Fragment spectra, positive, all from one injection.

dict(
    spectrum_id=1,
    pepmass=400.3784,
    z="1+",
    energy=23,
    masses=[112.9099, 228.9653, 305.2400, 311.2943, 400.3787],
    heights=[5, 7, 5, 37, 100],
    label=["", "", "", "C20H39O2+ (C4H11NO lost)", "C24H50NO3+ (precursor)"]
)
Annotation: Ion formula C24H50NO3+; adduct and structure open. Estimated probability 0.97. RT 4.9 min.
Candidates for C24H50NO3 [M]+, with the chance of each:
2-hydroxyethyl-dimethyl-(2-octadecanoyloxyethyl)azanium, CCCCCCCCCCCCCCCCCC(=O)OCC[N+](C)(C)CCO: 15%
none of these: 85%

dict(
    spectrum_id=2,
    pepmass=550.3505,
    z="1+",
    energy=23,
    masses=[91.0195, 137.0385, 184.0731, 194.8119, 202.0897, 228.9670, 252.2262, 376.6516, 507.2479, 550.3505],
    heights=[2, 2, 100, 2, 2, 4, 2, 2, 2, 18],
    label=["", "", "C5H15NO4P+", "", "", "", "", "", "", "C27H53NO8P+ (precursor)"]
)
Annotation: Ion formula C27H53NO8P+; adduct and structure open. Class: Glycerophospholipids. Estimated probability 0.95. RT 4.7 min.
Candidates, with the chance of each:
CCCCCCCCC=CCCCCCCCC(=O)OCC(COP(=O)(O)OCC[N+](C)(C)C)OC=O as [M+H]+: 10%
CCCCCCCCC=CCCCCCCCC(=O)OC(COC=O)COP(=O)(O)OCC[N+](C)(C)C as [M]+: 7%
none of these: 83%

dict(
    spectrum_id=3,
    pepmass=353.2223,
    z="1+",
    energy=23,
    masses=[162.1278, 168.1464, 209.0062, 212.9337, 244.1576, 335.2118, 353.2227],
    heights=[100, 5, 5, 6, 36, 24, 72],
    label=["C11H16N+", "", "", "", "C15H20N2O+•", "C22H27N2O+ (H2O lost)", "C22H29N2O2+ (precursor)"]
)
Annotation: Ion formula C22H29N2O2+; adduct and structure open. Class: Oxazinanes. Estimated probability 1.00. RT 1.6 min.

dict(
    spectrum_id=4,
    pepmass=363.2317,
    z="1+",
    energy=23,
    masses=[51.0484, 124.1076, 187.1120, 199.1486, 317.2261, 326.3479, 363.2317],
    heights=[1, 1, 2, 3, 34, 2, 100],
    label=["", "", "C13H15O+", "C15H19+", "C24H29+ (CH2O2 lost)", "", "C25H31O2+ (precursor)"]
)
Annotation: Ion formula C25H31O2+; adduct and structure open. Estimated probability 0.99. RT 2.2 min.

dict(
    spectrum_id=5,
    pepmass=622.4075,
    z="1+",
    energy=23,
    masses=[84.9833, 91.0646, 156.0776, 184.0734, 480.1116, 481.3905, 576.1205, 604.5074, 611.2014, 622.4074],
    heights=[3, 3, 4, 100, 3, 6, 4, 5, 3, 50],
    label=["", "", "", "C5H15NO4P+", "", "", "", "", "", "C31H61NO9P+ (precursor)"]
)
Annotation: Ion formula C31H61NO9P+; adduct and structure open. Class: Glycerophospholipids. Estimated probability 0.99. RT 5.1 min.

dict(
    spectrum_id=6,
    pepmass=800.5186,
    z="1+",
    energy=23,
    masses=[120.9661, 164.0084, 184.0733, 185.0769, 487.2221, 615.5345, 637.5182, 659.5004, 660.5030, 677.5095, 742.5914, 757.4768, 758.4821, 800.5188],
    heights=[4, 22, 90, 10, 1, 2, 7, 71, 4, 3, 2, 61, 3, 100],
    label=["", "C2H8NNaO4P+", "", "", "", "", "", "C42H68NaO4+", "", "", "", "C42H71NaO8P+ (C2H5N lost)", "", "C44H76NNaO8P+ (precursor)"]
)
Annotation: Ion formula C44H76NNaO8P+; adduct and structure open. Class: Glycerophospholipids. Estimated probability 0.95. RT 7.3 min.

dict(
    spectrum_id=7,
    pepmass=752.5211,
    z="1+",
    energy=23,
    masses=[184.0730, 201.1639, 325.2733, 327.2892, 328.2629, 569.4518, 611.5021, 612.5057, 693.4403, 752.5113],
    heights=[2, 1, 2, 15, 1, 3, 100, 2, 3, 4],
    label=["", "", "", "C20H39O3+", "", "", "", "", "", ""]
)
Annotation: phosphatidylethanolamine; PE 37:5; C42H74NO8P; [M+H]+. RT 7.1 min.

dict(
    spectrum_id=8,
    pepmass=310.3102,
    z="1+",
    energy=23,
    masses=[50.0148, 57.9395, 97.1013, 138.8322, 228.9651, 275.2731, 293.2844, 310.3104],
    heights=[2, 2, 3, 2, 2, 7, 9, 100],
    label=["C4H2+•", "", "C7H13+", "", "", "C20H35+ (H2O + NH3 lost)", "C20H37O+ (NH3 lost)", "C20H40NO+ (precursor)"]
)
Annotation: Ion formula C20H40NO+; adduct and structure open. Estimated probability 0.94. RT 5.7 min.

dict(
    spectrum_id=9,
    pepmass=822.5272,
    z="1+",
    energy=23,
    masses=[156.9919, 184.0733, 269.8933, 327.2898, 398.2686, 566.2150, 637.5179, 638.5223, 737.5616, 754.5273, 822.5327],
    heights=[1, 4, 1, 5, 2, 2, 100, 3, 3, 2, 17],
    label=["", "", "", "C20H39O3+", "", "", "", "", "", "", "C45H77NO10P+ (precursor)"]
)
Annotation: Fragments are those of a phosphatidylserine. Mass fits PS 39:6, C45H76NO10P, as [M+H]+. RT 6.8 min.

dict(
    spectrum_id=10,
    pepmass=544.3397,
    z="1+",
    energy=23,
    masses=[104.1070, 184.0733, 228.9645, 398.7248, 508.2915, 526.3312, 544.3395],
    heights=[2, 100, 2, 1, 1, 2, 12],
    label=["", "C5H15NO4P+", "", "", "", "", "C28H51NO7P+ (precursor)"]
)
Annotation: lysophosphatidylcholine; LPC 20:4; C28H50NO7P; [M+H]+. RT 4.3 min.

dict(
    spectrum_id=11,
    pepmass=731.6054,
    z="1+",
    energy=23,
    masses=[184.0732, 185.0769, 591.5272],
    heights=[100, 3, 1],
    label=["C5H15NO4P+", "", ""]
)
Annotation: Ion formula C41H84N2O6P+; adduct and structure open. Class: Sphingolipids. Estimated probability 1.00. RT 7.4 min.

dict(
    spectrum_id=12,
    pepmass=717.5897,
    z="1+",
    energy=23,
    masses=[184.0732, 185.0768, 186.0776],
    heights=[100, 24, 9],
    label=["C5H15NO4P+", "", ""]
)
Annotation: C40H82N2O6P+; most likely C40H81N2O6P as [M+H]+. No structure assigned. Class: Sphingolipids. Estimated probability 0.99. RT 7.1 min.

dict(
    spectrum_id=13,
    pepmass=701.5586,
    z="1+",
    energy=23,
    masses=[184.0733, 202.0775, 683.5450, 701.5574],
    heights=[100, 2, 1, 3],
    label=["C5H15NO4P+", "", "", "C39H78N2O6P+ (precursor)"]
)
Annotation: [M+H]+ of SM 34:2;O2, C39H77N2O6P. Estimated probability 0.91. RT 6.5 min.

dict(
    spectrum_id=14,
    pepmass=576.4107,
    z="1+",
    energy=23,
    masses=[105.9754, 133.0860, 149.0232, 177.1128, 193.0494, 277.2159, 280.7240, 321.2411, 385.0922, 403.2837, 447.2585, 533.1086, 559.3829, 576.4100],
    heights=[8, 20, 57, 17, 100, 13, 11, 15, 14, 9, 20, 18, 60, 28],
    label=["", "C6H13O3+", "C8H5O3+", "C8H17O4+", "C10H9O4+", "C18H29O2+", "", "", "", "", "C22H39O9+", "", "C30H55O9+ (NH3 lost)", "C30H58NO9+ (precursor)"]
)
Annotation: C30H58NO9+; most likely C30H54O9 as [M+NH4]+. No structure assigned. Class: Benzene and substituted derivatives. Estimated probability 0.97. RT 3.2 min.
Candidates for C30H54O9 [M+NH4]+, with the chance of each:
Anapoe-X-114, CC(C)(C)CC(C)(C)c1ccc(OCCOCCOCCOCCOCCOCCOCCOCCO)cc1: 48%
CCCCCCCCc1ccc(OCCOCCOCCOCCOCCOCCOCCOCCO)cc1: 4%
none of these: 48%

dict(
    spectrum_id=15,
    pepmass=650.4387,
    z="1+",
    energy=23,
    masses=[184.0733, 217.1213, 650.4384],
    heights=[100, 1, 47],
    label=["C5H15NO4P+", "", "C33H65NO9P+ (precursor)"]
)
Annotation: Ion formula C33H65NO9P+; adduct and structure open. Class: Glycerophospholipids. Estimated probability 1.00. RT 5.0 min.

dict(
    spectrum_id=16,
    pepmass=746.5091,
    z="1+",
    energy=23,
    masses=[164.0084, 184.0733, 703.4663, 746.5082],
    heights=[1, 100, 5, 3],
    label=["", "", "C39H69NaO7P+ (C2H5N lost)", "C41H74NNaO7P+ (precursor)"]
)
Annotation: Ion formula C41H74NNaO7P+; adduct and structure open. Class: Glycerophospholipids. Another ion of the same compound would help confirm this. Estimated probability 0.97. RT 7.4 min.

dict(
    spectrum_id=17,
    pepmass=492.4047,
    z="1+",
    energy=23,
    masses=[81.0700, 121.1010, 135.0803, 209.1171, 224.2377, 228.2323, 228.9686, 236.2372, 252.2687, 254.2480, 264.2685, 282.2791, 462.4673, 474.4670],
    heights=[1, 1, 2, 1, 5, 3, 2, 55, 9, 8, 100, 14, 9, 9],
    label=["", "", "", "", "C15H30N+", "", "", "C16H30N+", "C17H34N+", "C16H32NO+", "C18H34N+", "C18H36NO+", "", ""]
)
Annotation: Tentative composition C30H54NO4+. Estimated probability 0.57. RT 6.9 min.

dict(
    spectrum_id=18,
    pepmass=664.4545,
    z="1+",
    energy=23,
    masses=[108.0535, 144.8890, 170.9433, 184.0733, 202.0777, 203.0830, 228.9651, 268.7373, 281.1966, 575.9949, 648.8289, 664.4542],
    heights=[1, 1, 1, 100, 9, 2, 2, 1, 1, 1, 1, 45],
    label=["", "", "", "C5H15NO4P+", "", "", "", "", "", "", "", "C34H67NO9P+ (precursor)"]
)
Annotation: Ion formula C34H67NO9P+; adduct and structure open. Class: Glycerophospholipids. Estimated probability 0.98. RT 5.2 min.

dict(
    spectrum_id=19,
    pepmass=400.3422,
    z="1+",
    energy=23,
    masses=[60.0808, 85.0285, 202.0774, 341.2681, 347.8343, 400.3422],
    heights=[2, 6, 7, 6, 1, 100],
    label=["C3H10N+", "C4H5O2+", "", "C20H37O4+ (C3H9N lost)", "", "C23H46NO4+ (precursor)"]
)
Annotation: Fragments are those of a acylcarnitine. Mass fits CAR 16:0, C23H45NO4, as [M+H]+. The spectrum gives chain length, not branching or attachment site. RT 4.4 min.

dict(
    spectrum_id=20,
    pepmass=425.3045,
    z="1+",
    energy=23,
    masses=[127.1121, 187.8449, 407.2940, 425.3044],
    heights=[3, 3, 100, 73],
    label=["", "", "C28H39O2+ (H2O lost)", "C28H41O3+ (precursor)"]
)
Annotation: Ion formula C28H41O3+; adduct and structure open. Estimated probability 0.92. RT 5.7 min.
Candidates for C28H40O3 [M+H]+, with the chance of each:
9alpha,11alpha-dihydroxyergosta-4,6,8(14),22-tetraen-3-one, CC(C)C(C)C=CC(C)C1CCC2=C3C=CC4=CC(=O)CCC4(C)C3(O)C(O)CC21C: 15%
9alpha,15alpha-dihydroxyergosta-4,6,8(14),22-tetraene-3-one, CC(C)C(C)C=CC(C)C1CC(O)C2=C3C=CC4=CC(=O)CCC4(C)C3(O)CCC21C: 6%
none of these: 79%

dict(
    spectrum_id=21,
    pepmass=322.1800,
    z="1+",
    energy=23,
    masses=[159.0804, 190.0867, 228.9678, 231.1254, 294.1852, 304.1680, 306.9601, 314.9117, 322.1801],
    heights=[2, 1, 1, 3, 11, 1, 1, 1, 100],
    label=["C11H11O+", "C11H12NO2+", "", "C14H17NO2+•", "C20H24NO+ (CO lost)", "", "", "", "C21H24NO2+ (precursor)"]
)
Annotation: Ion formula C21H24NO2+; adduct and structure open. Estimated probability 1.00. RT 2.4 min.

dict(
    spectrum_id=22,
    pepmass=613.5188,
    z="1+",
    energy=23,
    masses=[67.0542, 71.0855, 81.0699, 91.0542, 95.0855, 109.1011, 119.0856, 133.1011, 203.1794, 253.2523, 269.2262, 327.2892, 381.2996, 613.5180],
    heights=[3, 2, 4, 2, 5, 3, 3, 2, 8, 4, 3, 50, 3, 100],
    label=["C5H7+", "C5H11+", "C6H9+", "C7H7+", "C7H11+", "C8H13+", "C9H11+", "C10H13+", "C15H23+", "C17H33O+", "C20H29+", "C20H39O3+", "C23H41O4+", "C40H69O4+ (precursor)"]
)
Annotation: Ion formula C40H69O4+; adduct and structure open. Class: Glycerolipids. Estimated probability 0.95. RT 6.5 min.

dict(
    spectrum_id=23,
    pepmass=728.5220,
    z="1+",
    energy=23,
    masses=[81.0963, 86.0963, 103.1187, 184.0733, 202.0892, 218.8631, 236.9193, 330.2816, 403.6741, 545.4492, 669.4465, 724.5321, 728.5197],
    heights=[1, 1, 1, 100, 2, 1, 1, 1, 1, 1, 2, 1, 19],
    label=["", "", "", "C5H15NO4P+", "", "", "", "", "", "", "", "", "C40H75NO8P+ (precursor)"]
)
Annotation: [M+H]+ of PC 32:3, C40H74NO8P (rule-based lipid annotation). RT 6.6 min.

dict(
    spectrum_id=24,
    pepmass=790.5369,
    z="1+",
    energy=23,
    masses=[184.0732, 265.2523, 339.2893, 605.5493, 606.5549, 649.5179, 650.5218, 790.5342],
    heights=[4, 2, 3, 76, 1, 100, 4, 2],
    label=["", "", "", "C39H73O4+", "", "C43H69O4+", "", "C45H77NO8P+ (precursor)"]
)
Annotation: PE 40:7, C45H76NO8P, [M+H]+; phosphatidylethanolamine by its class-specific fragments. RT 7.2 min.

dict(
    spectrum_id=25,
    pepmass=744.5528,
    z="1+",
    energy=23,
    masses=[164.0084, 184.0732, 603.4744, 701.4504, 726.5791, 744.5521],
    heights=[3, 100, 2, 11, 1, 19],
    label=["", "C5H15NO4P+", "", "", "", "C41H79NO8P+ (precursor)"]
)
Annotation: Ion formula C41H79NO8P+; adduct and structure open. Class: Glycerophospholipids. Estimated probability 1.00. RT 7.1 min.

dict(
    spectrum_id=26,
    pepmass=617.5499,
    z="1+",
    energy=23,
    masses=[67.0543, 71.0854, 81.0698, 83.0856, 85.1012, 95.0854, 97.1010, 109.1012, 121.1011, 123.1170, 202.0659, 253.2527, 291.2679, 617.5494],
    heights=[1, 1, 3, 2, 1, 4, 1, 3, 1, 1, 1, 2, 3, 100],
    label=["C5H7+", "C5H11+", "C6H9+", "C6H11+", "C6H13+", "C7H11+", "C7H13+", "C8H13+", "C9H13+", "C9H15+", "", "C17H33O+", "C20H35O+", "C40H73O4+ (precursor)"]
)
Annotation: Ion formula C40H73O4+; adduct and structure open. Class: Glycerolipids. Estimated probability 0.97. RT 6.9 min.

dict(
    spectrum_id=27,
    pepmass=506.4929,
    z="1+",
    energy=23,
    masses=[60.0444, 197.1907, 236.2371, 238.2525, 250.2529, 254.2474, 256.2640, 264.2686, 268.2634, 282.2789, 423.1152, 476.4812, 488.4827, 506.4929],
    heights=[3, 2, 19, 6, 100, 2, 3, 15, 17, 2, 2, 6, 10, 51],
    label=["", "", "C16H30N+", "C16H32N+", "C17H32N+", "", "", "C18H34N+", "C17H34NO+", "", "", "C32H62NO+ (CH2O lost)", "C33H62NO+ (H2O lost)", "C33H64NO2+ (precursor)"]
)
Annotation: Ion formula C33H64NO2+; adduct and structure open. Class: Sphingolipids. Estimated probability 1.00. RT 7.2 min.

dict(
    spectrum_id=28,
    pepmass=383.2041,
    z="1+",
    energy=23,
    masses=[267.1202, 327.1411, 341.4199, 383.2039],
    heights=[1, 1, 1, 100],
    label=["C12H20NaO5+", "C14H24NaO7+ (C4H8 lost)", "", "C18H32NaO7+ (precursor)"]
)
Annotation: [M+Na]+ of C18H32O7: Tributyl citrate, CCCCOC(=O)CC(O)(CC(=O)OCCCC)C(=O)OCCCC. Estimated probability 0.96. RT 3.3 min.
Candidates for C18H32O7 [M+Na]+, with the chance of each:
Tributyl citrate, CCCCOC(=O)CC(O)(CC(=O)OCCCC)C(=O)OCCCC: 96%
none of these: 4%

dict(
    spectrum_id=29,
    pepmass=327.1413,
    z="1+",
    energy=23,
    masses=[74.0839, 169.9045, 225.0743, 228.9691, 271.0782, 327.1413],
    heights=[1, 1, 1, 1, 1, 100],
    label=["", "", "C9H14NaO5+", "", "C10H16NaO7+ (C4H8 lost)", "C14H24NaO7+ (precursor)"]
)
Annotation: C14H24NaO7+; most likely C14H24O7 as [M+Na]+. No structure assigned. Estimated probability 0.95. RT 2.0 min.
Candidates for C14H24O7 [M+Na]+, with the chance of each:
5-butoxy-3-butoxycarbonyl-3-hydroxy-5-oxopentanoic acid, CCCCOC(=O)CC(O)(CC(=O)O)C(=O)OCCCC: 20%
1,3-Dibutyl citrate, CCCCOC(=O)CC(O)(CC(=O)OCCCC)C(=O)O: 8%
none of these: 72%

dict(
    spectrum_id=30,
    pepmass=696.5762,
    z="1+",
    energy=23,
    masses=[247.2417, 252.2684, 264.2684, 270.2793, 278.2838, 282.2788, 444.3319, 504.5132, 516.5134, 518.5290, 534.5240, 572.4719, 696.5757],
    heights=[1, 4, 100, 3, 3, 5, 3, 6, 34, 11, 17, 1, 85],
    label=["", "", "C18H34N+", "", "", "C18H36NO+", "", "C34H66NO+", "C35H66NO+", "C35H68NO+", "C35H68NO2+", "", "C41H78NO7+ (precursor)"]
)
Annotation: Ion formula C41H78NO7+; adduct and structure open. Class: Sphingolipids. Estimated probability 1.00. RT 7.0 min.

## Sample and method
Species: Homo sapiens
MS platform: Thermo Orbitrap Exploris 240
Material: cultured fibroblast cells
Time: 24 hours post infection
Strain: HFF-hTERT fibroblasts
Treatment: HCMV infection (TB40/E-GFP)
Run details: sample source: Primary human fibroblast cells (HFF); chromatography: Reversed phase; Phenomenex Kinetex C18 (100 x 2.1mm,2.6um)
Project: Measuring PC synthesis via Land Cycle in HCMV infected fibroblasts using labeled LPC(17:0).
